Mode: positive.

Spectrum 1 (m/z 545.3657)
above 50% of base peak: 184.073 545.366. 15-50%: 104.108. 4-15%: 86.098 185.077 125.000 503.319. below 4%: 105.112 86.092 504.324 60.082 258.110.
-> No annotation. Eluted at 1074 s.

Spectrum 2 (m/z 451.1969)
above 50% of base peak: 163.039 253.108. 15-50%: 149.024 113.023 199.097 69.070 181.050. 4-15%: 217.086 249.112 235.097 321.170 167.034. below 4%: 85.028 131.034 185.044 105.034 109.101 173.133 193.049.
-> Assigned ions: 253.108 C13H17O5+, 199.097 C10H15O4+, 163.039 C9H7O3+, 149.024 C8H5O3+, 113.023 C5H5O3+, 69.070 C5H9+. Ion formula C23H31O9+; adduct and structure open. Eluted at 1079 s.

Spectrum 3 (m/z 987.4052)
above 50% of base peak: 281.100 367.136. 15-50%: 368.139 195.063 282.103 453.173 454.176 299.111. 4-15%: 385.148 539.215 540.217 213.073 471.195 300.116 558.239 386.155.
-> Assigned ions: 367.136 C16H24NaO8+, 281.100 C12H18NaO6+. C44H68NaO23+; most likely C44H68O23 as [M+Na]+. No structure assigned. Likely class: Carboxylic acids and derivatives. Eluted at 1089 s.
Structure candidates for C44H68O23 [M+Na]+, most likely first: CC(O)CC(=O)OC(C)CC(=O)OC(C)CC(=O)OC(C)CC(=O)OC(C)CC(=O)OC(C)CC(=O)OC(C)CC(=O)OC(C)CC(=O)OC(C)CC(=O)OC(C)CC(=O)OC(C)CC(=O)O (in silico), p=22% | something else, p=78%

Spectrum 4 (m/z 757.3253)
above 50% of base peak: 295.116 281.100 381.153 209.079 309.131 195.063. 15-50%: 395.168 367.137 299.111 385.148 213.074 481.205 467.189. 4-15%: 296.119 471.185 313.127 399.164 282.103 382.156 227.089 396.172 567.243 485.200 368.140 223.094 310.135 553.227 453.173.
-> Fragment formulas: 381.153 C17H26NaO8+, 295.116 C13H20NaO6+, 281.100 C12H18NaO6+. C34H54NaO17+; most likely C34H54O17 as [M+Na]+. No structure assigned. Likely class: Carboxylic acids and derivatives. Eluted at 1093 s.

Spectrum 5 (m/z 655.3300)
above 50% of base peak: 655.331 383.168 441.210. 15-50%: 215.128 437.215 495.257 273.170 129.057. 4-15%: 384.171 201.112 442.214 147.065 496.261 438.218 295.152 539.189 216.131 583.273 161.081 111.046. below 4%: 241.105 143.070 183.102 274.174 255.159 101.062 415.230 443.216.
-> Main product ions: 441.210 C20H34NaO9+, 437.215 C21H34NaO8+, 383.168 C17H28NaO8+, 215.128 C11H19O4+. C31H52NaO13+; most likely C31H52O13 as [M+Na]+. No structure assigned. Eluted at 1094 s.

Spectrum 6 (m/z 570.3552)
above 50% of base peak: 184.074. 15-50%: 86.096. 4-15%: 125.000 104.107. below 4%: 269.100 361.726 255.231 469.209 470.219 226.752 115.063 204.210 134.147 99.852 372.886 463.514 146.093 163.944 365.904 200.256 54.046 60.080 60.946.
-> Fragments: 184.074 C5H15NO4P+, 125.000 C2H6O4P+, 104.107 C5H14NO+, 86.096 C5H12N+. LPC 22:5, C30H52NO7P, [M+H]+; lysophosphatidylcholine by its class-specific fragments. Eluted at 1098 s.

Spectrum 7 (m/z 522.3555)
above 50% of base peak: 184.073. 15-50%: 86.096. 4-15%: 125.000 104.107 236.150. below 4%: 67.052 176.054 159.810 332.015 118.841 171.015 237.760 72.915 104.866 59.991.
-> Main product ions: 184.073 C5H15NO4P+, 125.000 C2H6O4P+, 104.107 C5H14NO+, 86.096 C5H12N+. [M+H]+ of LPC 18:1, C26H52NO7P (rule-based lipid annotation). The chain is known only by its carbons and double bonds. Eluted at 1100 s.

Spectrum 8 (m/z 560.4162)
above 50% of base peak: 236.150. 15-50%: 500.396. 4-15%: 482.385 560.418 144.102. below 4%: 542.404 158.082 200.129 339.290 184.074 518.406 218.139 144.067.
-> Peaks explained: 500.396 C28H54NO6+, 482.385 C28H52NO5+, 236.150 C10H22NO5+. Best ion formula, uncertain: C30H58NO8+. Eluted at 1104 s.

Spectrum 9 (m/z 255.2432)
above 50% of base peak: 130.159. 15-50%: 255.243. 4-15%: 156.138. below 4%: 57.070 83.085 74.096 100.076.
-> Main product ions: 156.138 C9H18NO+, 130.159 C8H20N+. C15H31N2O+; most likely C15H30N2O as [M+H]+. No structure assigned. Likely class: Organic carbonic acids and derivatives. Eluted at 1109 s.
Structure candidates for C15H30N2O [M+H]+, most likely first: 1,1-dibutyl-3-cyclohexylurea, CCCCN(CCCC)C(=O)NC1CCCCC1, p=32% | 3-cyclohexyl-1,1-bis(2-methylpropyl)urea, CC(C)CN(CC(C)C)C(=O)NC1CCCCC1, p=17% | something else, p=51%

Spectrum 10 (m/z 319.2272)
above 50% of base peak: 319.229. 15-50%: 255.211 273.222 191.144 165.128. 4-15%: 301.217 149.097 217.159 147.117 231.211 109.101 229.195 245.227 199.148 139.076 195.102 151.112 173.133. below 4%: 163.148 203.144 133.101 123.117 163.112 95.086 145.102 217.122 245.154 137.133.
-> Neutral losses: CH2O2 (formic acid (or H2O + CO)) to 273.222. C20H30O3, [M+H]+: Steviol or an isomer (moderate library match). C1CC2C(C)(C(=O)O)CCCC2(C)C2CCC3(O)CC12CC3=C. Compound class: Prenol lipids. Eluted at 1116 s.

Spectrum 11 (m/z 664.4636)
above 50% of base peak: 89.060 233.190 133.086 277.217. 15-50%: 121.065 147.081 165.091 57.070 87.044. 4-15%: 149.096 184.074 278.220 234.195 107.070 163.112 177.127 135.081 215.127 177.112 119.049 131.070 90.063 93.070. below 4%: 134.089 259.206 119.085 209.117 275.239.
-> C34H66NO11+; most likely C34H62O11 as [M+NH4]+. No structure assigned. Eluted at 1124 s.
Structure candidates for C34H62O11 [M+NH4]+, most likely first: Oxtoxynol-10, CC(C)(C)CC(C)(C)c1ccc(OCCOCCOCCOCCOCCOCCOCCOCCOCCOCCO)cc1, p=48% | CCCCCCCCc1ccc(OCCOCCOCCOCCOCCOCCOCCOCCOCCOCCO)cc1, p=10% | something else, p=42%

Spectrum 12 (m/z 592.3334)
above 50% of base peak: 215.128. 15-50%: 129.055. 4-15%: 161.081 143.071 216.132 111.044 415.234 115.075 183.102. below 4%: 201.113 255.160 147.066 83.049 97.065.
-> Main product ions: 415.234 C21H35O8+, 215.128 C11H19O4+, 161.081 C7H13O4+, 143.071 C7H11O3+, 129.055 C6H9O3+, 111.044 C6H7O2+. Ion formula C28H50NO12+; adduct and structure open. Eluted at 1124 s.

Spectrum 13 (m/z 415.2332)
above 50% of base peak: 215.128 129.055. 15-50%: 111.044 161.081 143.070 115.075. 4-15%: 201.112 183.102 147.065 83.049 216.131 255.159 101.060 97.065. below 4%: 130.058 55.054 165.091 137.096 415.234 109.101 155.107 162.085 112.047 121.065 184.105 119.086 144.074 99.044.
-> Fragments: 215.128 C11H19O4+, 161.081 C7H13O4+, 129.055 C6H9O3+, 111.044 C6H7O2+. Ion formula C21H35O8+; adduct and structure open. Eluted at 1125 s.

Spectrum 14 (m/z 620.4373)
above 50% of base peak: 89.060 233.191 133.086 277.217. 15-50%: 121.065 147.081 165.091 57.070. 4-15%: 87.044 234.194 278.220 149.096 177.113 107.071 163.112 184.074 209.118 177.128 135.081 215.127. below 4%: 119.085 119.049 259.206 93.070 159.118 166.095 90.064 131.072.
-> Peaks explained: 233.191 C16H25O+, 133.086 C6H13O3+, 89.060 C4H9O2+. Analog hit: Nonoxynol-9 | CCCCCCCCCc1ccc(OCCOCCOCCOCCOCCOCCOCCOCCOCCO)cc1 | [M+NH4]+ | delta -14.0157 | -CH2. (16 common, 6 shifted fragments) Likely C32H58O10, observed as [M+NH4]+. Most simply one CH2 fewer (demethylated form or lower homolog), position undetermined. The scaffold is a hypothesis. Eluted at 1125 s.

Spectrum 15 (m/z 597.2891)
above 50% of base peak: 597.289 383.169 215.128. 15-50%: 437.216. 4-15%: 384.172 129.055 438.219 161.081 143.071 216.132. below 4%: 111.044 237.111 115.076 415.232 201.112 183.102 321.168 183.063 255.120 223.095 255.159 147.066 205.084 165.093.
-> Peaks explained: 383.169 C17H28NaO8+, 215.128 C11H19O4+. C28H46NaO12+; most likely C28H46O12 as [M+Na]+. No structure assigned. Eluted at 1126 s.

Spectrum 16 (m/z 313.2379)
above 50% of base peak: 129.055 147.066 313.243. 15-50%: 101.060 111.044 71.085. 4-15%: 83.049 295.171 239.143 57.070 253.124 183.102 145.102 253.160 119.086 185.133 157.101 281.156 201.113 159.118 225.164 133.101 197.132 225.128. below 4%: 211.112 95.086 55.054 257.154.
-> Main product ions: 147.066 C6H11O4+, 129.055 C6H9O3+, 101.060 C5H9O2+. Ion formula C18H33O4+; adduct and structure open. Eluted at 1135 s.

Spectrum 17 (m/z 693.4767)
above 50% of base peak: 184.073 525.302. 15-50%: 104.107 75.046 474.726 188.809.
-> No annotation. Eluted at 1143 s.

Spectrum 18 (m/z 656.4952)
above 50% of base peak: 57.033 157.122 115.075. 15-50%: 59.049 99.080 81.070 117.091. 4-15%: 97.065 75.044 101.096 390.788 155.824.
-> Fragment formulas: 157.122 C9H17O2+, 115.075 C6H11O2+, 57.033 C3H5O+. C33H70NO11+; most likely C33H66O11 as [M+NH4]+. No structure assigned. Likely class: Organooxygen compounds. Eluted at 1148 s.
Structure candidates for C33H66O11 [M+NH4]+, most likely first: C=CCOCC(C)OCC(C)OCC(C)OCC(C)OCC(C)OCC(C)OCC(C)OCC(C)OCC(C)OCC(C)O (in silico), p=10% | C=CCOC(C)COC(C)COC(C)COC(C)COC(C)COC(C)COC(C)COC(C)COC(C)COC(C)CO (in silico), p=8% | CCC(C)(C)C(=O)OCC(C)OCC(C)OCC(C)OCC(C)OCC(C)OCC(C)OCC(C)OCC(C)OCC(C)O, p=3% | C=CCOCCCOCCCOCCCOCCCOCCCOCCCOCCCOCCCOCCCOCC(C)O, p=3% | something else, p=76%

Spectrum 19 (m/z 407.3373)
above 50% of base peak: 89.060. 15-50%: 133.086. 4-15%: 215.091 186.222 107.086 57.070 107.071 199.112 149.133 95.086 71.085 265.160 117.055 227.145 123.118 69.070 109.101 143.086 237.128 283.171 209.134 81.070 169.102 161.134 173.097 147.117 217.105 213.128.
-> Main product ions: 107.086 C8H11+, 57.070 C4H9+. C22H47O6+; most likely C22H46O6 as [M+H]+. No structure assigned. Eluted at 1153 s.
Structure candidates for C22H46O6 [M+H]+, most likely first: Laureth-5, CCCCCCCCCCCCOCCOCCOCCOCCOCCO, p=35% | something else, p=65%

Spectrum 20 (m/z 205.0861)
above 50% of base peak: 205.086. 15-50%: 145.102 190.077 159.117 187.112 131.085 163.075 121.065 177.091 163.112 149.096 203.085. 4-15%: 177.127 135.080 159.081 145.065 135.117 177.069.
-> Ion formula C12H13O3+; adduct and structure open. Eluted at 1156 s.

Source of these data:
Source given for the study: environmental samples
Instrument: Q Exactive
Preparation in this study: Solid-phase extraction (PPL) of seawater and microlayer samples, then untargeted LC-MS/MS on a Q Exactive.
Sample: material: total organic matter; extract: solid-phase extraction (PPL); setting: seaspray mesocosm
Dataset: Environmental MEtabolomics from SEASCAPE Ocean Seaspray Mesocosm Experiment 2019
